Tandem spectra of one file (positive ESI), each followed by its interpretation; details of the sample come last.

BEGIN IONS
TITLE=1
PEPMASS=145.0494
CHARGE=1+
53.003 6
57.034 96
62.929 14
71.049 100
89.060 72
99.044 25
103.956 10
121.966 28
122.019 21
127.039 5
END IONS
Composition C6H9O4+; not identified further. (p = 1.00). Observed at 1.7 min.
Annotated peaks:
  127.039 = C6H7O3+ (loss of H2O)
  99.044 = C5H7O2+ (loss of CH2O2)
  89.060 = C4H9O2+ (loss of C2O2)
  71.049 = C4H7O+ (loss of C2H2O3)
  57.034 = C3H5O+ (loss of C3H4O3)
  53.003 = C3HO+ (loss of C3H8O3)

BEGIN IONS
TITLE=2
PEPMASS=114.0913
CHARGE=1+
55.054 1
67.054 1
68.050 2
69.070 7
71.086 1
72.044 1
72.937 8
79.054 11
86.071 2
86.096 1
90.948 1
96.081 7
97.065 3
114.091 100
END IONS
Likely formula C6H11NO ([M+H]+, ion C6H12NO+). (p = 0.77). Observed at 1.8 min.
Annotated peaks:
  114.091 = precursor
  97.065 = C6H9O+ (loss of NH3)
  96.081 = C6H10N+ (loss of H2O)
  86.096 = C5H12N+ (loss of CO)
  79.054 = C6H7+ (loss of H2O + NH3)
  72.044 = C3H6NO+ (loss of C3H6)
  71.086 = C5H11+ (loss of HNCO)
  69.070 = C5H9+ (loss of CH3NO)
  68.050 = C4H6N+ (loss of C2H6O)
  67.054 = C5H7+ (loss of CH5NO)
  55.054 = C4H7+ (loss of C2H5NO)
Chance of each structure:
  Caprolactam, OC1=NCCCCC1 as [M+H]+ (36%)
  Aminocaproic acid, NCCCCCC(=O)O as [M+H-H2O]+ (4%)
  not listed (60%)

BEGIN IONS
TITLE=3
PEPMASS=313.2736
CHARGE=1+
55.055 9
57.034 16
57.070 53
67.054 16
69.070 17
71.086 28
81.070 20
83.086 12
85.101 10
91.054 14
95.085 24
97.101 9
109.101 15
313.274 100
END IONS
Precursor ion composition C19H37O3+; no structure assigned. Observed at 1.7 min.
Annotated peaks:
  313.274 = precursor
  109.101 = C8H13+
  97.101 = C7H13+
  95.085 = C7H11+
  91.054 = C7H7+
  85.101 = C6H13+
  83.086 = C6H11+
  81.070 = C6H9+
  71.086 = C5H11+
  69.070 = C5H9+
  67.054 = C5H7+
  57.070 = C4H9+
  57.034 = C3H5O+
  55.055 = C4H7+

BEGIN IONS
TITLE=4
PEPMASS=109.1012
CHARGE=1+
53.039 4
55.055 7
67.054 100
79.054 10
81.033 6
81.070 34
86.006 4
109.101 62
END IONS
Composition C8H13+; not identified further. (p = 1.00). Observed at 1.8 min.
Annotated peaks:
  109.101 = precursor
  81.070 = C6H9+ (loss of C2H4)
  79.054 = C6H7+ (loss of C2H6)
  67.054 = C5H7+ (loss of C3H6)
  55.055 = C4H7+ (loss of C4H6)
  53.039 = C4H5+ (loss of C4H8)

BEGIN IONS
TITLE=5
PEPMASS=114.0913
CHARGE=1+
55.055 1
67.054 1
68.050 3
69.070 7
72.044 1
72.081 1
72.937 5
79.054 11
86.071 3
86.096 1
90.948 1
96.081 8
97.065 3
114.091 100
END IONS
Likely formula C6H11NO ([M+H]+, ion C6H12NO+). (p = 0.77). Observed at 2.0 min.
Annotated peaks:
  114.091 = precursor
  97.065 = C6H9O+ (loss of NH3)
  96.081 = C6H10N+ (loss of H2O)
  86.096 = C5H12N+ (loss of CO)
  79.054 = C6H7+ (loss of H2O + NH3)
  72.081 = C4H10N+ (loss of C2H2O)
  72.044 = C3H6NO+ (loss of C3H6)
  69.070 = C5H9+ (loss of CH3NO)
  68.050 = C4H6N+ (loss of C2H6O)
  67.054 = C5H7+ (loss of CH5NO)
  55.055 = C4H7+ (loss of C2H5NO)
Chance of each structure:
  Caprolactam, OC1=NCCCCC1 as [M+H]+ (36%)
  Aminocaproic acid, NCCCCCC(=O)O as [M+H-H2O]+ (4%)
  not listed (60%)

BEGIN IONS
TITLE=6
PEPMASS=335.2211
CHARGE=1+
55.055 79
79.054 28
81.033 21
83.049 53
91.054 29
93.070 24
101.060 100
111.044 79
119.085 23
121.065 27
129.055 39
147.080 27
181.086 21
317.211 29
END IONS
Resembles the [M+H]+ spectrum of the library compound (CCC=CCC(O)C=CC1C(O)CC2OC(=CCCCC(=O)O)CC21, m/z 351.2166); the precursor differs by -O. 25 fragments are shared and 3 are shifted. That gives C20H30O4 ([M+H]+). Most simply one oxygen fewer (a deoxy form), position undetermined. The link is tentative. Observed at 2.5 min.
Annotated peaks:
  317.211 = C20H29O3+ (loss of H2O)
  181.086 = C10H13O3+ (loss of C10H18O)
  147.080 = C10H11O+ (loss of C10H20O3)
  129.055 = C6H9O3+
  121.065 = C8H9O+
  119.085 = C9H11+
  111.044 = C6H7O2+
  101.060 = C5H9O2+
  93.070 = C7H9+
  91.054 = C7H7+
  83.049 = C5H7O+
  79.054 = C6H7+
  55.055 = C4H7+

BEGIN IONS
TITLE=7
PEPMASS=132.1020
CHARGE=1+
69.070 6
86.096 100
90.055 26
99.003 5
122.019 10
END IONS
Likely formula C6H13NO2 ([M+H]+, ion C6H14NO2+). Likely class: Carboxylic acids and derivatives. (p = 0.98). Observed at 2.3 min.
Annotated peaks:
  90.055 = C3H8NO2+ (loss of C3H6)
  86.096 = C5H12N+ (loss of CH2O2)
  69.070 = C5H9+ (loss of CH5NO2)
Chance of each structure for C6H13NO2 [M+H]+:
  Leucine, CC(C)CC(N)C(=O)O (21%)
  Isoleucine, CCC(C)C(N)C(=O)O (13%)
  Norleucine, CCCCC(N)C(=O)O (3%)
  not listed (63%)

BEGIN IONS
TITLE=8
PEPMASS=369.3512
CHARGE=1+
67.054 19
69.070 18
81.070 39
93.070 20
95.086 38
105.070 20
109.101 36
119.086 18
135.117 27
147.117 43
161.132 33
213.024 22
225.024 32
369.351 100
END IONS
Composition C27H45+; not identified further. Likely class: Steroids and steroid derivatives. (p = 1.00). Observed at 1.7 min.
Annotated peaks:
  369.351 = precursor
  161.132 = C12H17+
  147.117 = C11H15+
  135.117 = C10H15+
  119.086 = C9H11+
  109.101 = C8H13+
  105.070 = C8H9+
  95.086 = C7H11+
  93.070 = C7H9+
  81.070 = C6H9+
  69.070 = C5H9+
  67.054 = C5H7+

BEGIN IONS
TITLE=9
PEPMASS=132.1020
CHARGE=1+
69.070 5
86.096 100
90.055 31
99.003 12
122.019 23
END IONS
Likely formula C6H13NO2 ([M+H]+, ion C6H14NO2+). Likely class: Carboxylic acids and derivatives. (p = 0.99). Observed at 2.1 min.
Annotated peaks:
  90.055 = C3H8NO2+ (loss of C3H6)
  86.096 = C5H12N+ (loss of CH2O2)
  69.070 = C5H9+ (loss of CH5NO2)
Chance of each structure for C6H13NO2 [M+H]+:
  Leucine, CC(C)CC(N)C(=O)O (21%)
  Isoleucine, CCC(C)C(N)C(=O)O (13%)
  Norleucine, CCCCC(N)C(=O)O (3%)
  not listed (63%)

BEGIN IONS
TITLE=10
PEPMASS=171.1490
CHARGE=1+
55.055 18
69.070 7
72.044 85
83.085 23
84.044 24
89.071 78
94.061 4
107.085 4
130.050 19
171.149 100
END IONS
Likely formula C9H18N2O ([M+H]+, ion C9H19N2O+). (p = 0.91). Observed at 2.9 min.
Annotated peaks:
  171.149 = precursor
  107.085 = C8H11+ (loss of CH8N2O)
  89.071 = C3H9N2O+ (loss of C6H10)
  84.044 = C4H6NO+ (loss of C5H13N)
  83.085 = C6H11+ (loss of C3H8N2O)
  72.044 = C3H6NO+ (loss of C6H13N)
  69.070 = C5H9+ (loss of C4H10N2O)
  55.055 = C4H7+ (loss of C5H12N2O)
Chance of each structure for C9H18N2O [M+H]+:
  3-Cyclohexyl-1,1-dimethylurea, CN(C)C(=O)NC1CCCCC1 (14%)
  not listed (86%)

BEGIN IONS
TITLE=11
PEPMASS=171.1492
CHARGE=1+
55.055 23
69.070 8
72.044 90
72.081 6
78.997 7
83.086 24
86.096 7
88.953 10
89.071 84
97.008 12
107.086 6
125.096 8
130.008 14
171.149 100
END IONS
Likely formula C9H18N2O ([M+H]+, ion C9H19N2O+). (p = 0.90). Observed at 2.1 min.
Annotated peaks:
  171.149 = precursor
  125.096 = C8H13O+ (loss of CH6N2)
  107.086 = C8H11+ (loss of CH8N2O)
  89.071 = C3H9N2O+ (loss of C6H10)
  86.096 = C5H12N+ (loss of C4H7NO)
  83.086 = C6H11+ (loss of C3H8N2O)
  72.081 = C4H10N+ (loss of C5H9NO)
  72.044 = C3H6NO+ (loss of C6H13N)
  69.070 = C5H9+ (loss of C4H10N2O)
  55.055 = C4H7+ (loss of C5H12N2O)
Chance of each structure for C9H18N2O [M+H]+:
  3-Cyclohexyl-1,1-dimethylurea, CN(C)C(=O)NC1CCCCC1 (32%)
  not listed (68%)

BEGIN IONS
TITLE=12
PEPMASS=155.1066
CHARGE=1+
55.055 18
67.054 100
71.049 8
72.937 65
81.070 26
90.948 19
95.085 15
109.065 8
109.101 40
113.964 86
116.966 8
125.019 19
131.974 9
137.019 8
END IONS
Likely formula C9H14O2 ([M+H]+, ion C9H15O2+). (p = 0.92). Observed at 1.8 min.
Annotated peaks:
  109.101 = C8H13+ (loss of CH2O2)
  109.065 = C7H9O+ (loss of C2H6O)
  95.085 = C7H11+ (loss of C2H4O2)
  81.070 = C6H9+ (loss of C3H6O2)
  71.049 = C4H7O+ (loss of C5H8O)
  67.054 = C5H7+ (loss of C4H8O2)
  55.055 = C4H7+ (loss of C5H8O2)
Chance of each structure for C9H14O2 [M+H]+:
  2-nonen-4-olide, CCCCCC1C=CC(=O)O1 (12%)
  not listed (88%)

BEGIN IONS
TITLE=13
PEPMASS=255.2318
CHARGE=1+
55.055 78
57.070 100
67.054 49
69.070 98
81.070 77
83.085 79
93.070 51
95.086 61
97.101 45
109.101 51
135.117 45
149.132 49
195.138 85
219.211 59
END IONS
Composition C16H31O2+; not identified further. Likely class: Fatty Acyls. (p = 1.00). Observed at 1.9 min.
Annotated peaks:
  219.211 = C16H27+ (loss of 2 H2O)
  135.117 = C10H15+ (loss of C6H16O2)
  109.101 = C8H13+ (loss of C8H18O2)
  97.101 = C7H13+ (loss of C9H18O2)
  95.086 = C7H11+ (loss of C9H20O2)
  93.070 = C7H9+ (loss of C9H22O2)
  83.085 = C6H11+ (loss of C10H20O2)
  81.070 = C6H9+ (loss of C10H22O2)
  69.070 = C5H9+ (loss of C11H22O2)
  67.054 = C5H7+ (loss of C11H24O2)
  57.070 = C4H9+ (loss of C12H22O2)
  55.055 = C4H7+

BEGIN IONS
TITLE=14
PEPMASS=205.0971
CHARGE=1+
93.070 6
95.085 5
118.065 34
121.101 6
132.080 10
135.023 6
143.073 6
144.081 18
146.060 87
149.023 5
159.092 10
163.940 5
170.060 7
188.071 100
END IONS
[M+H]+, C11H12N2O2, NC(Cc1c[nH]c2ccccc12)C(=O)O, Tryptophan [level 2]. (Indoles and derivatives). Observed at 2.0 min.
Annotated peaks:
  188.071 = C11H10NO2+ (loss of NH3)
  170.060 = C11H8NO+ (loss of H2O + NH3)
  159.092 = C10H11N2+ tryptophan immonium
  146.060 = C9H8NO+ (loss of C2H5NO)
  144.081 = C10H10N+ (loss of CH3NO2)
  132.080 = C9H10N+ (*Cc1c[nH]c2ccccc12)
  118.065 = C8H8N+ (*c1c[nH]c2ccccc12)

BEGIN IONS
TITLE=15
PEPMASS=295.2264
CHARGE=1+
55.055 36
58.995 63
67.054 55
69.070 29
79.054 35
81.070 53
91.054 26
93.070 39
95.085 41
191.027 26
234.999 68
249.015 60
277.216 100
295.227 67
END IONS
Composition C18H31O3+; not identified further. (p = 1.00). Observed at 2.7 min.
Annotated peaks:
  295.227 = precursor
  277.216 = C18H29O2+ (loss of H2O)
  95.085 = C7H11+
  93.070 = C7H9+
  91.054 = C7H7+
  81.070 = C6H9+
  79.054 = C6H7+
  69.070 = C5H9+
  67.054 = C5H7+
  55.055 = C4H7+

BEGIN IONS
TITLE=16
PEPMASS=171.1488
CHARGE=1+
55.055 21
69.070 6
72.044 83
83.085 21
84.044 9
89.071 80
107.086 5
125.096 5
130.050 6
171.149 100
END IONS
Likely formula C9H18N2O ([M+H]+, ion C9H19N2O+). (p = 0.91). Observed at 2.5 min.
Annotated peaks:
  171.149 = precursor
  125.096 = C8H13O+ (loss of CH6N2)
  107.086 = C8H11+ (loss of CH8N2O)
  89.071 = C3H9N2O+ (loss of C6H10)
  84.044 = C4H6NO+ (loss of C5H13N)
  83.085 = C6H11+ (loss of C3H8N2O)
  72.044 = C3H6NO+ (loss of C6H13N)
  69.070 = C5H9+ (loss of C4H10N2O)
  55.055 = C4H7+ (loss of C5H12N2O)
Chance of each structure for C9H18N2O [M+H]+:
  3-Cyclohexyl-1,1-dimethylurea, CN(C)C(=O)NC1CCCCC1 (32%)
  not listed (68%)

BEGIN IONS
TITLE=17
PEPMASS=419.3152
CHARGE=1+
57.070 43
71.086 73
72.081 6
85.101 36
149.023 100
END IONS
Best formula C26H42O4 as [M+H]+; not identified further. Observed at 1.8 min.
Annotated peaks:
  149.023 = C8H5O3+
  85.101 = C6H13+
  71.086 = C5H11+
  57.070 = C4H9+

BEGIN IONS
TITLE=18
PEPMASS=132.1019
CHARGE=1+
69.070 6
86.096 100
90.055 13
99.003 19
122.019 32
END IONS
Likely formula C6H13NO2 ([M+H]+, ion C6H14NO2+). Likely class: Carboxylic acids and derivatives. (p = 0.99). Observed at 1.9 min.
Annotated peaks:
  90.055 = C3H8NO2+ (loss of C3H6)
  86.096 = C5H12N+ (loss of CH2O2)
  69.070 = C5H9+ (loss of CH5NO2)
Chance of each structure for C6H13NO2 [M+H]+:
  Leucine, CC(C)CC(N)C(=O)O (21%)
  Isoleucine, CCC(C)C(N)C(=O)O (13%)
  Norleucine, CCCCC(N)C(=O)O (3%)
  not listed (63%)

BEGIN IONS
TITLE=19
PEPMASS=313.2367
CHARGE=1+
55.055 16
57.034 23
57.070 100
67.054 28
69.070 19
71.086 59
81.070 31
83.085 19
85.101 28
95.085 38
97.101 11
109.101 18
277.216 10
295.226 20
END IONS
Composition C18H33O4+; not identified further. (p = 1.00). Observed at 2.9 min.
Annotated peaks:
  295.226 = C18H31O3+ (loss of H2O)
  277.216 = C18H29O2+ (loss of 2 H2O)
  109.101 = C8H13+
  97.101 = C7H13+
  95.085 = C7H11+
  85.101 = C6H13+
  83.085 = C6H11+
  81.070 = C6H9+
  71.086 = C5H11+
  69.070 = C5H9+
  67.054 = C5H7+
  57.070 = C4H9+
  57.034 = C3H5O+
  55.055 = C4H7+

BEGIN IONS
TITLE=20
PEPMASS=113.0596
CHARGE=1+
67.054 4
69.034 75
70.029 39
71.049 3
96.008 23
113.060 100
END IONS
Composition C6H9O2+; not identified further. Likely class: Carboxylic acids and derivatives. (p = 0.99). Observed at 1.9 min.
Annotated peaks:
  113.060 = precursor
  71.049 = C4H7O+ (loss of C2H2O)
  69.034 = C4H5O+ (loss of C2H4O)
  67.054 = C5H7+ (loss of CH2O2)
Chance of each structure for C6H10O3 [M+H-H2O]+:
  (Hydroxyethyl)methacrylate, C=C(C)C(=O)OCCO (30%)
  not listed (70%)

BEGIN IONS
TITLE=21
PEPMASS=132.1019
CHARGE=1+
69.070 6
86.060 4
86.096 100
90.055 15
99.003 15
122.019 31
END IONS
Likely formula C6H13NO2 ([M+H]+, ion C6H14NO2+). Likely class: Carboxylic acids and derivatives. (p = 0.99). Observed at 1.8 min.
Annotated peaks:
  90.055 = C3H8NO2+ (loss of C3H6)
  86.096 = C5H12N+ (loss of CH2O2)
  86.060 = C4H8NO+ (loss of C2H6O)
  69.070 = C5H9+ (loss of CH5NO2)
Chance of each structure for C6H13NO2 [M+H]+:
  Leucine, CC(C)CC(N)C(=O)O (21%)
  Isoleucine, CCC(C)C(N)C(=O)O (13%)
  Norleucine, CCCCC(N)C(=O)O (3%)
  not listed (63%)

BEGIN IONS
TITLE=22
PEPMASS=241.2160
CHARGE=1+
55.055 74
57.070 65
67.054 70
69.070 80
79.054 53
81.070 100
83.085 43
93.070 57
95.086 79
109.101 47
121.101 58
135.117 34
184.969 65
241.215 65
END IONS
Composition C15H29O2+; not identified further. (p = 1.00). Observed at 1.9 min.
Annotated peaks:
  241.215 = precursor
  121.101 = C9H13+ (loss of C6H16O2)
  109.101 = C8H13+ (loss of C7H16O2)
  95.086 = C7H11+ (loss of C8H18O2)
  93.070 = C7H9+ (loss of C8H20O2)
  83.085 = C6H11+ (loss of C9H18O2)
  81.070 = C6H9+ (loss of C9H20O2)
  79.054 = C6H7+ (loss of C9H22O2)
  69.070 = C5H9+ (loss of C10H20O2)
  67.054 = C5H7+ (loss of C10H22O2)
  57.070 = C4H9+ (loss of C11H20O2)
  55.055 = C4H7+ (loss of C11H22O2)

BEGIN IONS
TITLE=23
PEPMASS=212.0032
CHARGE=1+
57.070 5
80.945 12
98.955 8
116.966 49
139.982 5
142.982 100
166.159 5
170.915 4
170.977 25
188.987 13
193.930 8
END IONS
Unassigned. Observed at 2.0 min.

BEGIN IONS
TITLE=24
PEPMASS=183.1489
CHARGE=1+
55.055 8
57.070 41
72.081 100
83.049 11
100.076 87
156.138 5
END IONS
Composition C10H19N2O+; not identified further. (p = 1.00). Observed at 2.5 min.
Annotated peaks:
  156.138 = C9H18NO+ (loss of HCN)
  100.076 = C5H10NO+ (loss of C5H9N)
  83.049 = C5H7O+ (loss of C5H12N2)
  72.081 = C4H10N+ (loss of C6H9NO)
  57.070 = C4H9+ (loss of C6H10N2O)
  55.055 = C4H7+ (loss of C6H12N2O)

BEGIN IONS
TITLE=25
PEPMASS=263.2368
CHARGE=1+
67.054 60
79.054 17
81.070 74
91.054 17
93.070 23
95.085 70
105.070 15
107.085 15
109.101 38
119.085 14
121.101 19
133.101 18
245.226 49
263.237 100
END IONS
C18H32O2, seen as [M+H-H2O]+: FA 18:2. Compound class: fatty acid. Observed at 1.9 min.
Annotated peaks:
  263.237 = precursor
  133.101 = C10H13+ (loss of C8H18O)
  121.101 = C9H13+ (loss of C9H18O)
  119.085 = C9H11+ (loss of C9H20O)
  109.101 = C8H13+ (loss of C10H18O)
  107.085 = C8H11+ (loss of C10H20O)
  105.070 = C8H9+ (loss of C10H22O)
  95.085 = C7H11+ (loss of C11H20O)
  93.070 = C7H9+ (loss of C11H22O)
  91.054 = C7H7+ (loss of C11H24O)
  81.070 = C6H9+ (loss of C12H22O)
  79.054 = C6H7+ (loss of C12H24O)
  67.054 = C5H7+ (loss of C13H24O)

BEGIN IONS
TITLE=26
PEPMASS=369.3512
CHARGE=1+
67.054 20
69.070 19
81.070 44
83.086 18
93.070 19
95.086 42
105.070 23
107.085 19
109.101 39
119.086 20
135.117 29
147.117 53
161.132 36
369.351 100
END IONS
Composition C27H45+; not identified further. Likely class: Steroids and steroid derivatives. (p = 1.00). Observed at 1.9 min.
Annotated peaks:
  369.351 = precursor
  161.132 = C12H17+
  147.117 = C11H15+
  135.117 = C10H15+
  119.086 = C9H11+
  109.101 = C8H13+
  107.085 = C8H11+
  105.070 = C8H9+
  95.086 = C7H11+
  93.070 = C7H9+
  83.086 = C6H11+
  81.070 = C6H9+
  69.070 = C5H9+
  67.054 = C5H7+

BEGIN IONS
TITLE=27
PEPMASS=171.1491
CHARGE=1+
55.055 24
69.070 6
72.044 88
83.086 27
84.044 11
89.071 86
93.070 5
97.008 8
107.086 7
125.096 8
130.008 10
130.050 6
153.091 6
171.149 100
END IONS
Likely formula C9H18N2O ([M+H]+, ion C9H19N2O+). (p = 0.90). Observed at 2.3 min.
Annotated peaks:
  171.149 = precursor
  125.096 = C8H13O+ (loss of CH6N2)
  107.086 = C8H11+ (loss of CH8N2O)
  93.070 = C7H9+ (loss of C2H10N2O)
  89.071 = C3H9N2O+ (loss of C6H10)
  84.044 = C4H6NO+ (loss of C5H13N)
  83.086 = C6H11+ (loss of C3H8N2O)
  72.044 = C3H6NO+ (loss of C6H13N)
  69.070 = C5H9+ (loss of C4H10N2O)
  55.055 = C4H7+ (loss of C5H12N2O)
Chance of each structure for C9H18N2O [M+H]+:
  3-Cyclohexyl-1,1-dimethylurea, CN(C)C(=O)NC1CCCCC1 (32%)
  not listed (68%)

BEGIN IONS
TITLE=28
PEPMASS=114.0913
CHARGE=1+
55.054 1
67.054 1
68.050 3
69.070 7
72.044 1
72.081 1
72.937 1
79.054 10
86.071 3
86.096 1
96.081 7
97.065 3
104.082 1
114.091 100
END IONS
Composition C6H12NO+; not identified further. (p = 1.00). Observed at 2.4 min.
Annotated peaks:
  114.091 = precursor
  97.065 = C6H9O+ (loss of NH3)
  96.081 = C6H10N+ (loss of H2O)
  86.096 = C5H12N+ (loss of CO)
  79.054 = C6H7+ (loss of H2O + NH3)
  72.081 = C4H10N+ (loss of C2H2O)
  72.044 = C3H6NO+ (loss of C3H6)
  69.070 = C5H9+ (loss of CH3NO)
  68.050 = C4H6N+ (loss of C2H6O)
  67.054 = C5H7+ (loss of CH5NO)
  55.054 = C4H7+ (loss of C2H5NO)

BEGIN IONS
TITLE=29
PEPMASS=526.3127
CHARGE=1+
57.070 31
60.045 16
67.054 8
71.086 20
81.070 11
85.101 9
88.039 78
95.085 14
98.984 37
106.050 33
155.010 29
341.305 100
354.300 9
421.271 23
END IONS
Lipid LPS 18:0 (C24H48NO9P, [M+H]+); chains and positions are not fixed. (p = 0.95). Observed at 2.7 min.
Annotated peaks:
  421.271 = C21H42O6P+ (loss of C3H7NO3)
  354.300 = C21H40NO3+ (loss of C3H9O6P)
  341.305 = C21H41O3+ (loss of C3H8NO6P)
  155.010 = C3H8O5P+
  106.050 = C3H8NO3+
  98.984 = H4O4P+
  95.085 = C7H11+
  88.039 = C3H6NO2+
  85.101 = C6H13+
  81.070 = C6H9+
  71.086 = C5H11+
  67.054 = C5H7+
  60.045 = C2H6NO+
  57.070 = C4H9+

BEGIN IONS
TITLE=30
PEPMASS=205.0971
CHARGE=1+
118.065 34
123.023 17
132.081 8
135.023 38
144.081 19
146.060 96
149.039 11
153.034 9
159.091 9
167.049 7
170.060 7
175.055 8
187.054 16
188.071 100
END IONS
[M+H]+ of C11H12N2O2. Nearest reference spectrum Tryptophan, NC(Cc1c[nH]c2ccccc12)C(=O)O; the fit is partial, so an isomer is as likely. The spectrum does not separate it from O=C(O)CNCc1c[nH]c2ccccc12. (Indoles and derivatives). Observed at 1.8 min.
Annotated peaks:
  188.071 = C11H10NO2+ (loss of NH3)
  170.060 = C11H8NO+ (loss of H2O + NH3)
  159.091 = C10H11N2+ (loss of CH2O2)
  146.060 = C9H8NO+ (loss of C2H5NO)
  144.081 = C10H10N+ (loss of CH3NO2)
  132.081 = C9H10N+ (loss of C2H3NO2)
  118.065 = C8H8N+ (loss of C3H5NO2)

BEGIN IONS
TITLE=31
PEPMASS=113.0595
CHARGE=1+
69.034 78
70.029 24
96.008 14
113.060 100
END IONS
Composition C6H9O2+; not identified further. Likely class: Carboxylic acids and derivatives. (p = 0.99). Observed at 2.4 min.
Annotated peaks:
  113.060 = precursor
  69.034 = C4H5O+ (loss of C2H4O)
Chance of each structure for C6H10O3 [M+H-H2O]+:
  (Hydroxyethyl)methacrylate, C=C(C)C(=O)OCCO (31%)
  not listed (69%)

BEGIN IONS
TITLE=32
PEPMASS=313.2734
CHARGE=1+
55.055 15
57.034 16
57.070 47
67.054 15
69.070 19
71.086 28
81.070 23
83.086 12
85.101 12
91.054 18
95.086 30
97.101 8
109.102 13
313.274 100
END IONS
Composition C19H37O3+; not identified further. Likely class: Glycerolipids. (p = 1.00). Observed at 1.9 min.
Annotated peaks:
  313.274 = precursor
  109.102 = C8H13+
  97.101 = C7H13+
  95.086 = C7H11+
  91.054 = C7H7+
  85.101 = C6H13+
  83.086 = C6H11+
  81.070 = C6H9+
  71.086 = C5H11+
  69.070 = C5H9+
  67.054 = C5H7+
  57.070 = C4H9+
  57.034 = C3H5O+
  55.055 = C4H7+

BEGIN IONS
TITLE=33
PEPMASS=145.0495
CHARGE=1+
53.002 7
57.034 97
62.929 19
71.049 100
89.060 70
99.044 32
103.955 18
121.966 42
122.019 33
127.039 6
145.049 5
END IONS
Composition C6H9O4+; not identified further. (p = 1.00). Observed at 1.9 min.
Annotated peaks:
  145.049 = precursor
  127.039 = C6H7O3+ (loss of H2O)
  99.044 = C5H7O2+ (loss of CH2O2)
  89.060 = C4H9O2+ (loss of C2O2)
  71.049 = C4H7O+ (loss of C2H2O3)
  57.034 = C3H5O+ (loss of C3H4O3)
  53.002 = C3HO+ (loss of C3H8O3)

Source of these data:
Source: Mus musculus
MS platform: Q Exactive
Preparation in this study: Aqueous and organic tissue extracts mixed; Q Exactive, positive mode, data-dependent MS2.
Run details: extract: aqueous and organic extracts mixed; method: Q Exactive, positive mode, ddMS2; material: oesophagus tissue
Study: Mice GIMap Oesophagus Positive
MassIVE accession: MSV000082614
